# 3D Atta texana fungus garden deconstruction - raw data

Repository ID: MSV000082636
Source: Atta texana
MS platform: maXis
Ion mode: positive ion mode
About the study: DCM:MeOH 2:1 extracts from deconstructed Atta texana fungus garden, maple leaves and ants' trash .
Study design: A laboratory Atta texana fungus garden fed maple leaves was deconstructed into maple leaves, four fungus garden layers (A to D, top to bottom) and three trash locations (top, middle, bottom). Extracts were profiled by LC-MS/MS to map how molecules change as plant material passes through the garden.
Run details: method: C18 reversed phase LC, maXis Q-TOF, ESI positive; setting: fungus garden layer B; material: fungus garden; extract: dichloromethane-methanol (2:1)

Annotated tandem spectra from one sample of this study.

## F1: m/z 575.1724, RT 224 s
153.088|137 "C7H14NaO2+";
159.031|92;
173.020|137 "C8H6NaO3+";
184.117|108;
201.122|89;
225.109|121 "C10H18NaO4+";
237.153|121;
281.078|278 "C15H14NaO4+";
317.082|369 "C11H18NaO9+";
318.080|101;
339.019|100 "C10H11O13+";
361.194|93;
367.218|91;
575.174|999 "precursor"
Interpretation: The ion is C26H32NaO13+.

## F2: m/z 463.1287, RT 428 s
119.085|87 "C9H11+";
145.099|92;
187.149|75;
223.060|392 "C9H13F2O2S+";
225.041|877;
226.044|98;
227.024|134;
283.028|159 "C13H8F3NOS+•";
284.032|91;
285.000|173;
299.061|999 "C16H9F2N2O2+";
300.060|102;
301.052|84;
303.014|162
Interpretation: The ion is C23H22F3N2O3S+.

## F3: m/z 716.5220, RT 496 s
109.099|104;
161.132|97 "C12H17+";
184.071|165;
239.232|87;
245.221|72;
260.233|120;
261.237|299;
263.236|104 "C18H31O+";
282.281|115;
306.277|78;
313.271|77;
575.502|999 "C37H67O4+";
576.502|422;
577.509|116
Interpretation: The ion is C39H75NO8P+. Likely class: Glycerophospholipids.

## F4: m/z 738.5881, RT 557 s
247.241|48 "C18H31+";
259.241|168 "C19H31+";
276.268|999 "C19H34N+";
277.269|225;
282.274|58;
294.275|90;
300.287|173;
308.147|63;
396.340|58;
411.365|68;
558.518|76;
559.529|67 "C34H71O5+";
560.542|95 "C37H70NO2+";
561.538|54 "C41H69+"
Interpretation: The ion is C43H80NO8+. Likely class: Sphingolipids.

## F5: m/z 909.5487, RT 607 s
524.335|56;
539.238|999 "C32H36NaO6+";
540.251|362;
549.394|56;
583.228|57 "C34H32N4NaO4+";
609.242|202;
610.229|104 "C36H33N3NaO5+";
611.241|76 "C38H36NaO6+";
615.261|142 "C37H35N4O5+";
616.263|98;
627.250|72;
628.259|96;
907.535|57;
909.557|250 "precursor"
Interpretation: Likely formula C55H74N4O6 ([M+Na]+, ion C55H74N4NaO6+). Likely class: Tetrapyrroles and derivatives. Another ion of the same compound would help confirm this.
